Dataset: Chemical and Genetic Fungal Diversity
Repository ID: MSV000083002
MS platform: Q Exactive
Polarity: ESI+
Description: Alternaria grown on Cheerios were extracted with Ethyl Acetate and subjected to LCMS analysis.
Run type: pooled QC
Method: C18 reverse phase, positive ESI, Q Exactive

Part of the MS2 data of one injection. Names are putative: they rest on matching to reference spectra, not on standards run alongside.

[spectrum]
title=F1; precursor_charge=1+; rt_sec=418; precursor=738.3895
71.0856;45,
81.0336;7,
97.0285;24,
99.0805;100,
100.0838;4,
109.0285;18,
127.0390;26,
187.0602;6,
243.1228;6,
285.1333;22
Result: Ion C34H60NO16+, likely [M+NH4]+ of C34H56O16; structure open. Class: Saccharolipids. (p = 0.99).
Peak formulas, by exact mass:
m/z 71.0856 C5H11+
m/z 81.0336 C5H5O+
m/z 97.0285 C5H5O2+
m/z 99.0805 C6H11O+
m/z 109.0285 C6H5O2+
m/z 127.0390 C6H7O3+
m/z 187.0602 C8H11O5+
m/z 243.1228 C12H19O5+
m/z 285.1333 C14H21O6+

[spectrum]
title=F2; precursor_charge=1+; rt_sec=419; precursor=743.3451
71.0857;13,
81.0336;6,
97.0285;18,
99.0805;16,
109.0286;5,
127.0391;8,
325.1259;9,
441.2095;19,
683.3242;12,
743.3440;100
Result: Ion C34H56NaO16+, likely [M+Na]+ of C34H56O16; structure open. (p = 0.92).
Peak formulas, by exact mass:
m/z 71.0857 C5H11+
m/z 81.0336 C5H5O+
m/z 97.0285 C5H5O2+
m/z 99.0805 C6H11O+
m/z 109.0286 C6H5O2+
m/z 127.0391 C6H7O3+
m/z 325.1259 C14H22NaO7+
m/z 441.2095 C20H34NaO9+
m/z 683.3242 C32H52NaO14+ loss of C2H4O2
m/z 743.3440 C34H56NaO16+ (precursor)

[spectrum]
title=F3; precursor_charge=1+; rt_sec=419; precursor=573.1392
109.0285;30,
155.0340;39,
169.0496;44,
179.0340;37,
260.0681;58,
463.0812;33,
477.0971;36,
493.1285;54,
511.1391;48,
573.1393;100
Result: The ion is C31H25O11+. (p = 1.00).
Peak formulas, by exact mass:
m/z 109.0285 C6H5O2+
m/z 155.0340 C7H7O4+
m/z 169.0496 C8H9O4+
m/z 179.0340 C9H7O4+
m/z 260.0681 C14H12O5+•
m/z 463.0812 C28H15O7+ loss of C3H10O4
m/z 477.0971 C29H17O7+ loss of C2H8O4
m/z 493.1285 C30H21O7+ loss of CH4O4
m/z 511.1391 C30H23O8+ loss of CH2O3
m/z 573.1393 C31H25O11+ (precursor)

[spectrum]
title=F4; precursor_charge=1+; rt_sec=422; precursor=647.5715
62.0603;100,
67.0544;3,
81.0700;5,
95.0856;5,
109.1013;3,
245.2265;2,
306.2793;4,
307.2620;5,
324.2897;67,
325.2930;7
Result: The ion is C40H75N2O4+. (p = 0.94).
Peak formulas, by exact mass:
m/z 62.0603 C2H8NO+
m/z 81.0700 C6H9+
m/z 95.0856 C7H11+
m/z 306.2793 C20H36NO+
m/z 324.2897 C20H38NO2+

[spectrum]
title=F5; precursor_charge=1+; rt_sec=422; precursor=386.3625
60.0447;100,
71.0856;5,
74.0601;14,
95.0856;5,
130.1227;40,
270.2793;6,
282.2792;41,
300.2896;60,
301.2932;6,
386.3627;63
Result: The ion is C23H48NO3+. (p = 0.96).
Peak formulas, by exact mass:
m/z 60.0447 C2H6NO+
m/z 71.0856 C5H11+
m/z 74.0601 C3H8NO+
m/z 95.0856 C7H11+
m/z 130.1227 C7H16NO+
m/z 270.2793 C17H36NO+ loss of C6H12O2
m/z 282.2792 C18H36NO+ loss of C5H12O2
m/z 300.2896 C18H38NO2+ loss of C5H10O
m/z 386.3627 C23H48NO3+ (precursor)

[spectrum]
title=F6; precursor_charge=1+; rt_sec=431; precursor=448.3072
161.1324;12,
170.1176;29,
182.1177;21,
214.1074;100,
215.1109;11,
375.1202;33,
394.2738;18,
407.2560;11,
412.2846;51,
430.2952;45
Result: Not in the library, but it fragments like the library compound (CCC(C)c1c(O)c(C(=O)C2C3C(C)CC(C)CC3C=CC2C2(C)OC2C)c(O)n1C) offset by +18.0106 = +H2O. (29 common, 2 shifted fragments) That gives C26H42NO5+. The formula is firmer than the structure.
Peak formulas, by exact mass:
m/z 161.1324 C12H17+
m/z 170.1176 C9H16NO2+
m/z 182.1177 C10H16NO2+
m/z 214.1074 C10H16NO4+
m/z 394.2738 C26H36NO2+ loss of 3 H2O
m/z 412.2846 C26H38NO3+ loss of 2 H2O
m/z 430.2952 C26H40NO4+ loss of H2O

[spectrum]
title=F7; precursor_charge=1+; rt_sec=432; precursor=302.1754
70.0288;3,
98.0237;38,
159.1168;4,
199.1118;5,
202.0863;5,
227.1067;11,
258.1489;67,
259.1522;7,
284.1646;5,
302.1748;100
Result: The ion is C18H24NO3+. (p = 0.99).
Peak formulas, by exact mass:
m/z 70.0288 C3H4NO+
m/z 98.0237 C4H4NO2+
m/z 159.1168 C12H15+ loss of C6H9NO3
m/z 199.1118 C14H15O+ loss of C4H9NO2
m/z 202.0863 C12H12NO2+ loss of C6H12O
m/z 227.1067 C15H15O2+ loss of C3H9NO
m/z 258.1489 C16H20NO2+ loss of C2H4O
m/z 284.1646 C18H22NO2+ loss of H2O
m/z 302.1748 C18H24NO3+ (precursor)

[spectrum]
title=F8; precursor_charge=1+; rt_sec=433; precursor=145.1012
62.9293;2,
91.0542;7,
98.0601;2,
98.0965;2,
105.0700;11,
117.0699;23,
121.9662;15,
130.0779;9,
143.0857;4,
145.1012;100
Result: The ion is C11H13+. (p = 1.00).
Peak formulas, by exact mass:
m/z 91.0542 C7H7+ loss of C4H6
m/z 105.0700 C8H9+ loss of C3H4
m/z 117.0699 C9H9+ loss of C2H4
m/z 130.0779 C10H10+•
m/z 145.1012 C11H13+ (precursor)

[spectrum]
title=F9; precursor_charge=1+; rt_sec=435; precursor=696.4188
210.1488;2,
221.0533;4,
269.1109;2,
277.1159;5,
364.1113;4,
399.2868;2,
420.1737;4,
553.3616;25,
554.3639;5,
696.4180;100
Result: Ion C37H59N3NaO8+, likely [M+Na]+ of C37H59N3O8; structure open. Class: Peptidomimetics. (p = 0.93).
Chance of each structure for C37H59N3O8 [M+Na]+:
Fusaristatin B, C=C1NC(=O)C(C)C(CCC(C)C(=O)C=CC(C)=CCCC(C)CCCCCC)OC(=O)C(CCCC(=O)O)NC(=O)C(C)CNC1=O, p=0.49
none of these, p=0.51
Peak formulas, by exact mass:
m/z 210.1488 C12H20NO2+
m/z 221.0533 C8H10N2NaO4+
m/z 269.1109 C10H18N2NaO5+
m/z 277.1159 C12H18N2NaO4+
m/z 420.1737 C18H27N3NaO7+
m/z 553.3616 C31H50N2NaO5+ loss of C6H9NO3
m/z 696.4180 C37H59N3NaO8+ (precursor)

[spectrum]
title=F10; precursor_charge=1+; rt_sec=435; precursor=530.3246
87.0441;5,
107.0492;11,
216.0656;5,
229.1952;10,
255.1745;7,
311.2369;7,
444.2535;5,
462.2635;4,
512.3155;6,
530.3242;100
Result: Ion C34H44NO4+, likely [M+H]+ of C34H43NO4; structure open. (p = 0.95).
Peak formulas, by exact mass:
m/z 87.0441 C4H7O2+
m/z 107.0492 C7H7O+
m/z 216.0656 C12H10NO3+
m/z 229.1952 C17H25+
m/z 255.1745 C18H23O+
m/z 311.2369 C22H31O+
m/z 444.2535 C29H34NO3+ loss of C5H10O
m/z 462.2635 C29H36NO4+ loss of C5H8
m/z 512.3155 C34H42NO3+ loss of H2O
m/z 530.3242 C34H44NO4+ (precursor)

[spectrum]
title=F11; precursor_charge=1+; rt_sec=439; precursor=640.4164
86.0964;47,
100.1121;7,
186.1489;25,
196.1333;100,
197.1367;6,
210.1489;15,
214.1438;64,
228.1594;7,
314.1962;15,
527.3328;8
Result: C33H57N3O9, seen as [M+H]+. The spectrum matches Enniatin B, CC(C)C1OC(=O)C(C(C)C)N(C)C(=O)C(C(C)C)OC(=O)C(C(C)C)N(C)C(=O)C(C(C)C)OC(=O)C(C(C)C)N(C)C1=O (MSI level 2).
Peak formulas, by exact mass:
m/z 86.0964 C5H12N+
m/z 186.1489 C10H20NO2+
m/z 196.1333 C11H18NO2+
m/z 214.1438 C11H20NO3+
m/z 314.1962 C16H28NO5+
m/z 527.3328 C27H47N2O8+ loss of C6H11NO

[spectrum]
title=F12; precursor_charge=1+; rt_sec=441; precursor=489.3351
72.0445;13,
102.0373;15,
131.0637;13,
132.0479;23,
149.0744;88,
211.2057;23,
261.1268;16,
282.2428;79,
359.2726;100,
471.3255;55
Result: Ion C25H49N2O5S+, likely [M+H]+ of C25H48N2O5S; structure open. Class: Fatty Acyls. (p = 0.99).
Chance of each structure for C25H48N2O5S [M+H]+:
CCCCCCCCCCCCCC(=O)SCCNC(=O)CCNC(=O)C(O)C(C)(C)CO (in silico), p=0.12
none of these, p=0.88
Peak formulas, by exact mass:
m/z 72.0445 C3H6NO+
m/z 102.0373 C4H8NS+
m/z 131.0637 C5H11N2S+
m/z 132.0479 C5H10NOS+
m/z 149.0744 C5H13N2OS+
m/z 211.2057 C14H27O+
m/z 282.2428 C17H32NO2+
m/z 359.2726 C19H39N2O2S+ loss of C6H10O3
m/z 471.3255 C25H47N2O4S+ loss of H2O

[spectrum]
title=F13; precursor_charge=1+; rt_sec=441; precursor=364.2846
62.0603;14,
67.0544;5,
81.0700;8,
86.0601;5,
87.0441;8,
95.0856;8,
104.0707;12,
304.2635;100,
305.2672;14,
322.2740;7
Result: The ion is C22H38NO3+. (p = 0.99).
Chance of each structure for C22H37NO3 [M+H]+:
CCC=CCC=CCC=CCCCCCCCC(=O)NCCOC(C)=O (in silico), p=0.10
none of these, p=0.90
Peak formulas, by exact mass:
m/z 62.0603 C2H8NO+
m/z 67.0544 C5H7+
m/z 81.0700 C6H9+
m/z 86.0601 C4H8NO+
m/z 87.0441 C4H7O2+
m/z 95.0856 C7H11+
m/z 104.0707 C4H10NO2+
m/z 304.2635 C20H34NO+ loss of C2H4O2
m/z 322.2740 C20H36NO2+ loss of C2H2O

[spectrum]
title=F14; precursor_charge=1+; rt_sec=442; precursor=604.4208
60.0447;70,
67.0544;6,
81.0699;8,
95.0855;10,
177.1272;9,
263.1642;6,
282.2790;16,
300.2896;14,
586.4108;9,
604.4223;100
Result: Best ion formula, uncertain: C35H58NO7+. (p = 0.61).
Peak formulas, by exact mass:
m/z 60.0447 C2H6NO+
m/z 67.0544 C5H7+
m/z 81.0699 C6H9+
m/z 95.0855 C7H11+
m/z 177.1272 C12H17O+
m/z 263.1642 C16H23O3+
m/z 282.2790 C18H36NO+
m/z 300.2896 C18H38NO2+
m/z 586.4108 C35H56NO6+ loss of H2O
m/z 604.4223 C35H58NO7+ (precursor)

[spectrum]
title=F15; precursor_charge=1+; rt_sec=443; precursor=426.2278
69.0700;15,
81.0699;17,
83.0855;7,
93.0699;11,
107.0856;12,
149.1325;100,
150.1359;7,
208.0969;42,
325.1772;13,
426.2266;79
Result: The ion is C25H32NO5+. (p = 0.93).
Peak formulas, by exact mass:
m/z 69.0700 C5H9+
m/z 81.0699 C6H9+
m/z 83.0855 C6H11+
m/z 93.0699 C7H9+
m/z 107.0856 C8H11+
m/z 149.1325 C11H17+
m/z 208.0969 C11H14NO3+
m/z 426.2266 C25H32NO5+ (precursor)

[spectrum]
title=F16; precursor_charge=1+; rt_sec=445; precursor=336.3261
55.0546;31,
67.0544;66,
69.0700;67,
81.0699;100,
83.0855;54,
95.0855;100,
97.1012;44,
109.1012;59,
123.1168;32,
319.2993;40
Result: The ion is C22H42NO+. (p = 0.99).
Peak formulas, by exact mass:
m/z 55.0546 C4H7+
m/z 67.0544 C5H7+
m/z 69.0700 C5H9+
m/z 81.0699 C6H9+
m/z 83.0855 C6H11+
m/z 95.0855 C7H11+
m/z 97.1012 C7H13+
m/z 109.1012 C8H13+
m/z 123.1168 C9H15+
m/z 319.2993 C22H39O+ loss of NH3

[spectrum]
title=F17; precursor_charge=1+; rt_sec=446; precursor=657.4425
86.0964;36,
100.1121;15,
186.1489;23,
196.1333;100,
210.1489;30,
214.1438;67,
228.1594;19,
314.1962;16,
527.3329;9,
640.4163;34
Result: Ion C33H61N4O9+, likely [M+NH4]+ of C33H57N3O9; structure open. Class: Peptidomimetics. (p = 0.99).
Chance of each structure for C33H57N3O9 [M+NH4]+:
Enniatin B, CC(C)C1OC(=O)C(C(C)C)N(C)C(=O)C(C(C)C)OC(=O)C(C(C)C)N(C)C(=O)C(C(C)C)OC(=O)C(C(C)C)N(C)C1=O, p=0.13
CCC(C)C1C(=O)OC(C(C)C)C(=O)N(C)C(C(C)C)C(=O)OC(C(C)C)C(=O)N(C)C(CC)C(=O)OC(C(C)C)C(=O)N1C (in silico), p=0.04
CCC(C)C1C(=O)OC(C(C)C)C(=O)N(C)C(C(C)CC)C(=O)OC(C(C)C)C(=O)N(C)C(C)C(=O)OC(C(C)C)C(=O)N1C, p=0.04
none of these, p=0.79
Peak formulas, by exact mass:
m/z 86.0964 C5H12N+
m/z 100.1121 C6H14N+
m/z 186.1489 C10H20NO2+
m/z 196.1333 C11H18NO2+
m/z 210.1489 C12H20NO2+
m/z 214.1438 C11H20NO3+
m/z 228.1594 C12H22NO3+
m/z 314.1962 C16H28NO5+
m/z 527.3329 C27H47N2O8+ loss of C6H14N2O
m/z 640.4163 C33H58N3O9+ loss of NH3

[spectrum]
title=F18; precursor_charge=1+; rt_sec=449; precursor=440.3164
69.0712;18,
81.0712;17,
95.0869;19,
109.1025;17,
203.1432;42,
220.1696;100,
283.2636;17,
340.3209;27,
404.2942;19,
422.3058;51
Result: The ion is C28H42NO3+. (p = 0.99).
Peak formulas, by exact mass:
m/z 203.1432 C14H19O+
m/z 220.1696 C14H22NO+
m/z 283.2636 C18H35O2+ loss of C10H7NO
m/z 404.2942 C28H38NO+ loss of 2 H2O
m/z 422.3058 C28H40NO2+ loss of H2O

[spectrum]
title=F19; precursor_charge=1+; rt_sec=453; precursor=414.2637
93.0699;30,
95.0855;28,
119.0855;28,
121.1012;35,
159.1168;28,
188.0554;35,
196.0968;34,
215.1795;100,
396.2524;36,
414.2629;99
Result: Ion C25H36NO4+, likely [M+H]+ of C25H35NO4; structure open. (p = 0.94).
Chance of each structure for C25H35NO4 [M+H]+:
Phomasetin, CC=CC=CC1C(C)=CC2CC(C)CCC2C1(C)C(O)=C1C(=O)C(CO)N(C)C1=O, p=0.48
Coniosetin, CC=CC=CC1C(C)=CC2CC(C)CCC2C1(C)C(O)=C1C(=O)C(C(C)O)N=C1O, p=0.16
none of these, p=0.36
Peak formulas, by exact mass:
m/z 93.0699 C7H9+
m/z 95.0855 C7H11+
m/z 119.0855 C9H11+
m/z 159.1168 C12H15+
m/z 196.0968 C10H14NO3+
m/z 215.1795 C16H23+ loss of C9H13NO4
m/z 396.2524 C25H34NO3+ loss of H2O
m/z 414.2629 C25H36NO4+ (precursor)

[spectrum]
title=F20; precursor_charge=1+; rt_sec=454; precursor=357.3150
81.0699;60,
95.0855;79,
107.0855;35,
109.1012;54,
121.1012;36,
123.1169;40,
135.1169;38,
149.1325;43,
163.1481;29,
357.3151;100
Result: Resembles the [M+H-2H2O]+ spectrum of Protopanaxadiol (CC(C)=CCCC(C)(O)C1CCC2(C)C1C(O)CC1C3(C)CCC(O)C(C)(C)C3CCC12C, m/z 425.3778); the precursor differs by -C5H8. 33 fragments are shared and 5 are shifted. That gives C25H41O+. The link is tentative.
Peak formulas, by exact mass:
m/z 81.0699 C6H9+
m/z 95.0855 C7H11+
m/z 107.0855 C8H11+
m/z 109.1012 C8H13+
m/z 123.1169 C9H15+
m/z 135.1169 C10H15+
m/z 149.1325 C11H17+
m/z 163.1481 C12H19+ loss of C13H22O
m/z 357.3151 C25H41O+ (precursor)

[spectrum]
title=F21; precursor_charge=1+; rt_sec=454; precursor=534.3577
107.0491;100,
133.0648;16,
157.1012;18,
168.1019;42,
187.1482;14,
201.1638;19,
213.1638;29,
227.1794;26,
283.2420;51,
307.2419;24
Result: The ion is best explained as C34H48NO4+.
Peak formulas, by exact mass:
m/z 107.0491 C7H7O+
m/z 133.0648 C9H9O+
m/z 157.1012 C12H13+
m/z 168.1019 C9H14NO2+
m/z 187.1482 C14H19+
m/z 201.1638 C15H21+
m/z 213.1638 C16H21+
m/z 227.1794 C17H23+
m/z 283.2420 C21H31+
m/z 307.2419 C23H31+

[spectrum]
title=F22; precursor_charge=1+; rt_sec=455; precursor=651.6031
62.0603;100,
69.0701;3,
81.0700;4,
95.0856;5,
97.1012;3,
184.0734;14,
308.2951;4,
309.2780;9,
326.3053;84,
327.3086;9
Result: The ion is C40H79N2O4+. Class: Organonitrogen compounds. (p = 1.00).
Peak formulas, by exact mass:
m/z 62.0603 C2H8NO+
m/z 81.0700 C6H9+
m/z 95.0856 C7H11+
m/z 184.0734 C9H12O4+•
m/z 309.2780 C20H37O2+
m/z 326.3053 C20H40NO2+

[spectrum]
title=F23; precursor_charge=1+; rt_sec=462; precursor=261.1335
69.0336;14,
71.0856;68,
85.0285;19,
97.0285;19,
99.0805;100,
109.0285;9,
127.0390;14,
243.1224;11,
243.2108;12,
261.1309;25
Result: Best ion formula, uncertain: C12H21O6+. (p = 0.73).
Peak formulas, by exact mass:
m/z 69.0336 C4H5O+ loss of C8H16O5
m/z 71.0856 C5H11+ loss of C7H10O6
m/z 85.0285 C4H5O2+ loss of C8H16O4
m/z 97.0285 C5H5O2+ loss of C7H16O4
m/z 99.0805 C6H11O+ loss of C6H10O5
m/z 109.0285 C6H5O2+ loss of C6H16O4
m/z 127.0390 C6H7O3+ loss of C6H14O3
m/z 243.1224 C12H19O5+ loss of H2O
m/z 261.1309 C12H21O6+ (precursor)

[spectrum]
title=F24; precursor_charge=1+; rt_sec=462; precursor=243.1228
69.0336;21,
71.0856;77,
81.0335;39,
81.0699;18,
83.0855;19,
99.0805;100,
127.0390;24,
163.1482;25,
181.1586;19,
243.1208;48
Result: The ion is C12H19O5+. (p = 1.00).
Chance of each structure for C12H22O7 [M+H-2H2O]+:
CCCCCC(=O)OCC1OC(O)C(O)C(O)C1O, p=0.04
[(2R,3R,4S,5R)-2,3,4,5-tetrahydroxy-6-oxohexyl] hexanoate, CCCCCC(=O)OCC(O)C(O)C(O)C(O)C=O, p=0.04
CCCCCC(=O)OC1C(O)C(O)OC(CO)C1O, p=0.03
none of these, p=0.89
Peak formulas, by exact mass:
m/z 69.0336 C4H5O+ loss of C8H14O4
m/z 71.0856 C5H11+ loss of C7H8O5
m/z 81.0335 C5H5O+ loss of C7H14O4
m/z 81.0699 C6H9+ loss of C6H10O5
m/z 83.0855 C6H11+ loss of C6H8O5
m/z 99.0805 C6H11O+ loss of C6H8O4
m/z 127.0390 C6H7O3+ loss of C6H12O2
m/z 243.1208 C12H19O5+ (precursor)

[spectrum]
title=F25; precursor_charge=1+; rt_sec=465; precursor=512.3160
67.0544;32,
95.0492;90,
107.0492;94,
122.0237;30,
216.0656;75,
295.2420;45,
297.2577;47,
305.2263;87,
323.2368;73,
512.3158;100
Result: The ion is C34H42NO3+. (p = 0.95).
Peak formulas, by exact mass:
m/z 67.0544 C5H7+
m/z 95.0492 C6H7O+
m/z 107.0492 C7H7O+
m/z 122.0237 C6H4NO2+
m/z 216.0656 C12H10NO3+
m/z 295.2420 C22H31+
m/z 297.2577 C22H33+
m/z 305.2263 C23H29+
m/z 323.2368 C23H31O+ loss of C11H11NO2
m/z 512.3158 C34H42NO3+ (precursor)

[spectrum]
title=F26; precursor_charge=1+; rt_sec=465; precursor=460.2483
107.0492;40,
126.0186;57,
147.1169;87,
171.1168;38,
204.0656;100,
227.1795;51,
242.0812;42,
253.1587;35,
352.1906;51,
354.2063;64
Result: The ion is C29H34NO4+. (p = 0.93).
Peak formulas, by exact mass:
m/z 107.0492 C7H7O+
m/z 126.0186 C5H4NO3+
m/z 147.1169 C11H15+
m/z 171.1168 C13H15+
m/z 204.0656 C11H10NO3+
m/z 227.1795 C17H23+
m/z 242.0812 C14H12NO3+
m/z 253.1587 C18H21O+
m/z 352.1906 C22H26NO3+ loss of C7H8O
m/z 354.2063 C22H28NO3+ loss of C7H6O

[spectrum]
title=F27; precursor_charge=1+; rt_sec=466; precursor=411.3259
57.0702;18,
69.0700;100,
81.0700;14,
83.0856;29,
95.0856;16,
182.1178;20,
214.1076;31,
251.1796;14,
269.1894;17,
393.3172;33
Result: The ion is C28H43O2+. Class: Steroids and steroid derivatives. (p = 0.93).
Peak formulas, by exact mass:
m/z 57.0702 C4H9+
m/z 69.0700 C5H9+
m/z 81.0700 C6H9+
m/z 83.0856 C6H11+
m/z 95.0856 C7H11+
m/z 251.1796 C19H23+ loss of C9H20O2
m/z 269.1894 C19H25O+ loss of C9H18O

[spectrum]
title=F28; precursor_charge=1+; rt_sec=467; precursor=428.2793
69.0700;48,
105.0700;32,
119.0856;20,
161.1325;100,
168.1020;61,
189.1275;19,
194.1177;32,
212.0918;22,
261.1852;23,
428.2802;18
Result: The ion is C26H38NO4+. (p = 0.98).
Peak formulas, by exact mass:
m/z 69.0700 C5H9+
m/z 105.0700 C8H9+
m/z 119.0856 C9H11+
m/z 161.1325 C12H17+
m/z 168.1020 C9H14NO2+
m/z 189.1275 C13H17O+
m/z 194.1177 C11H16NO2+
m/z 212.0918 C10H14NO4+
m/z 261.1852 C17H25O2+ loss of C9H13NO2
m/z 428.2802 C26H38NO4+ (precursor)

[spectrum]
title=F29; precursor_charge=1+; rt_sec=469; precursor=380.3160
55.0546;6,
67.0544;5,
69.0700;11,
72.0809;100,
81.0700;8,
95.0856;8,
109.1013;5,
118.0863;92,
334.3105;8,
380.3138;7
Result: Ion C23H42NO3+, likely [M+H]+ of C23H41NO3; structure open. Class: Carboxylic acids and derivatives. (p = 0.96).
Peak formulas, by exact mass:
m/z 55.0546 C4H7+
m/z 67.0544 C5H7+
m/z 69.0700 C5H9+
m/z 72.0809 C4H10N+
m/z 81.0700 C6H9+
m/z 95.0856 C7H11+
m/z 109.1013 C8H13+
m/z 118.0863 C5H12NO2+
m/z 334.3105 C22H40NO+ loss of CH2O2
m/z 380.3138 C23H42NO3+ (precursor)

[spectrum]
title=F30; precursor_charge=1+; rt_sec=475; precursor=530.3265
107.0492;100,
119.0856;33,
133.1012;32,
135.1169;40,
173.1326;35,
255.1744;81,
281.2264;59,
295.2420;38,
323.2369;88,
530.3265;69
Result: The ion is C34H44NO4+. (p = 0.98).
Peak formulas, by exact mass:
m/z 107.0492 C7H7O+
m/z 119.0856 C9H11+
m/z 133.1012 C10H13+
m/z 135.1169 C10H15+
m/z 173.1326 C13H17+
m/z 255.1744 C18H23O+
m/z 281.2264 C21H29+
m/z 295.2420 C22H31+
m/z 323.2369 C23H31O+
m/z 530.3265 C34H44NO4+ (precursor)

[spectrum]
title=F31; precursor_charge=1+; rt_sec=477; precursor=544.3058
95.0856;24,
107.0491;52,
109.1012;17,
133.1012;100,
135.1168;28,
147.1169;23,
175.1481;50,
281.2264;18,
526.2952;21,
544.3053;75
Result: Ion C34H42NO5+, likely [M+H]+ of C34H41NO5; structure open. (p = 0.92).
Chance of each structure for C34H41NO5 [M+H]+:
Phomapyrrolidone C, CC1=CC2(C)C(=C(C)C3C4CC(C)CC(C)C4C4Oc5ccc(cc5)CC5(O)N=C(O)C6(OC56)C(=O)C2C43)C1C, p=0.26
CC1=CC2(C)C(=C(C)C3C4CC(CO)CC(C)C4C4Oc5ccc(cc5)CC5C(=O)NC(=O)C5C(=O)C2C43)C1C, p=0.05
none of these, p=0.69
Peak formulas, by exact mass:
m/z 95.0856 C7H11+
m/z 107.0491 C7H7O+
m/z 109.1012 C8H13+
m/z 133.1012 C10H13+
m/z 135.1168 C10H15+
m/z 147.1169 C11H15+
m/z 175.1481 C13H19+
m/z 281.2264 C21H29+
m/z 526.2952 C34H40NO4+ loss of H2O
m/z 544.3053 C34H42NO5+ (precursor)

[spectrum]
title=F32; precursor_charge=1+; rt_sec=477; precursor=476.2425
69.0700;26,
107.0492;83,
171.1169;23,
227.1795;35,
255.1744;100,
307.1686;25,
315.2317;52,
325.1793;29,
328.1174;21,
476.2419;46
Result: The ion is C29H34NO5+. (p = 0.98).
Chance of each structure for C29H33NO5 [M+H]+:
Xenoacremone B, C=CC1C=CC2C3CC(C)CC(C)C3C3Oc4ccc(cc4)CC4(O)NC(=O)C5(OC45)C(=O)C1C23, p=0.28
none of these, p=0.72
Peak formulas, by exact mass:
m/z 69.0700 C5H9+
m/z 107.0492 C7H7O+
m/z 171.1169 C13H15+
m/z 227.1795 C17H23+
m/z 255.1744 C18H23O+
m/z 307.1686 C21H23O2+ loss of C8H11NO3
m/z 325.1793 C21H25O3+ loss of C8H9NO2
m/z 328.1174 C18H18NO5+ loss of C11H16
m/z 476.2419 C29H34NO5+ (precursor)

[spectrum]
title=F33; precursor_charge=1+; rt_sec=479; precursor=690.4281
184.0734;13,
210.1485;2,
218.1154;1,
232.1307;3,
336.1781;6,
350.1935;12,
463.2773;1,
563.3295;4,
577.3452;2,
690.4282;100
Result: Best formula C35H61N3O9 as [M+Na]+; not identified further.
Peak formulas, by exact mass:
m/z 184.0734 C10H11NNaO+
m/z 210.1485 C12H20NO2+
m/z 218.1154 C11H17NNaO2+
m/z 232.1307 C12H19NNaO2+
m/z 336.1781 C16H27NNaO5+
m/z 463.2773 C23H40N2NaO6+
m/z 563.3295 C28H48N2NaO8+ loss of C7H13NO
m/z 577.3452 C29H50N2NaO8+ loss of C6H11NO
m/z 690.4282 C35H61N3NaO9+ (precursor)

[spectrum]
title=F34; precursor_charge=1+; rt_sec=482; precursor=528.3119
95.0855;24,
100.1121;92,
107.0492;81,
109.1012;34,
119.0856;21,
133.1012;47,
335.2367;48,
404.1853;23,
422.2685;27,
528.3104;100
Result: The ion is C34H42NO4+. (p = 0.94).
Chance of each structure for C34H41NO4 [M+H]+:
Phomapyrrolidone B, CC1=CC2(C)C(=C(C)C3C4CC(C)CC(C)C4C4Oc5ccc(cc5)CC5C(O)=NC(=O)C5C(=O)C2C43)C1C, p=0.09
CC1=CC2(C)C(=C(C)C3C4CC(C)CC(C)C4C4Oc5ccc(cc5)CC5(O)C=C(C(=O)C2C43)C(O)=N5)C1C, p=0.08
C=CC(C)=CC1(C)C=C(C)C2C3CC(C)CC(C)C3C3Oc4ccc(cc4)CC4C(=O)NC(=O)C4C(=O)C1C32, p=0.05
none of these, p=0.78
Peak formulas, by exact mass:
m/z 95.0855 C7H11+
m/z 100.1121 C6H14N+
m/z 107.0492 C7H7O+
m/z 109.1012 C8H13+
m/z 119.0856 C9H11+
m/z 133.1012 C10H13+
m/z 335.2367 C24H31O+ loss of C10H11NO3
m/z 404.1853 C25H26NO4+ loss of C9H16
m/z 422.2685 C27H36NO3+ loss of C7H6O
m/z 528.3104 C34H42NO4+ (precursor)

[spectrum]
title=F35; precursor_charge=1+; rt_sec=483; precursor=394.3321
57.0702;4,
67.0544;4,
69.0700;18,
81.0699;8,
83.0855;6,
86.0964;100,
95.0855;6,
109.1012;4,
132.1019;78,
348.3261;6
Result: [M+H]+ of FA 18:2 amide of leucine, C24H43NO3; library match, given at the level the spectrum supports. Compound class: N-acyl amide.
Peak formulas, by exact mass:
m/z 57.0702 C4H9+
m/z 67.0544 C5H7+
m/z 69.0700 C5H9+
m/z 81.0699 C6H9+
m/z 83.0855 C6H11+
m/z 86.0964 C5H12N+
m/z 95.0855 C7H11+
m/z 109.1012 C8H13+
m/z 132.1019 C6H14NO2+
m/z 348.3261 C23H42NO+ loss of CH2O2

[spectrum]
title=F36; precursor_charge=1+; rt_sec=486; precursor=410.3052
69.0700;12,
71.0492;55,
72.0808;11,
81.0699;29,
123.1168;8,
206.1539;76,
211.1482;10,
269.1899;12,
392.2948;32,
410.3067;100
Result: The ion is C27H40NO2+. (p = 0.93).
Peak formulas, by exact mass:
m/z 69.0700 C5H9+
m/z 71.0492 C4H7O+
m/z 72.0808 C4H10N+
m/z 81.0699 C6H9+
m/z 123.1168 C9H15+
m/z 206.1539 C13H20NO+
m/z 211.1482 C16H19+ loss of C11H21NO2
m/z 269.1899 C19H25O+ loss of C8H15NO
m/z 392.2948 C27H38NO+ loss of H2O
m/z 410.3067 C27H40NO2+ (precursor)

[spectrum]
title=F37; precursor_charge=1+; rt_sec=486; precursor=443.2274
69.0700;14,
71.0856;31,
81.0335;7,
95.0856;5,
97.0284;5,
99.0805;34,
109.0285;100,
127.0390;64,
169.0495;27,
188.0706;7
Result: The ion is C22H35O9+. (p = 0.97).
Peak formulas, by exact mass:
m/z 69.0700 C5H9+
m/z 71.0856 C5H11+
m/z 81.0335 C5H5O+
m/z 95.0856 C7H11+
m/z 97.0284 C5H5O2+
m/z 99.0805 C6H11O+
m/z 109.0285 C6H5O2+
m/z 127.0390 C6H7O3+
m/z 169.0495 C8H9O4+

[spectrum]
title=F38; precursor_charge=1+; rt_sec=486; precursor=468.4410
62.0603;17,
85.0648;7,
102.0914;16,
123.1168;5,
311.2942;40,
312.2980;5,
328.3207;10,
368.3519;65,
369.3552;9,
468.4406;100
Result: Ion C29H58NO3+, likely [M+H]+ of C29H57NO3; structure open. (p = 0.95).
Chance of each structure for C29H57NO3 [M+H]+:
CCCCCCCCCCCCCCCCCC(=O)OCCN1C(C)(C)CC(O)CC1(C)C, p=0.49
none of these, p=0.51
Peak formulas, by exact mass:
m/z 62.0603 C2H8NO+
m/z 85.0648 C5H9O+
m/z 102.0914 C5H12NO+
m/z 123.1168 C9H15+
m/z 311.2942 C20H39O2+ loss of C9H19NO
m/z 328.3207 C20H42NO2+ loss of C9H16O
m/z 368.3519 C23H46NO2+ loss of C6H12O
m/z 468.4406 C29H58NO3+ (precursor)
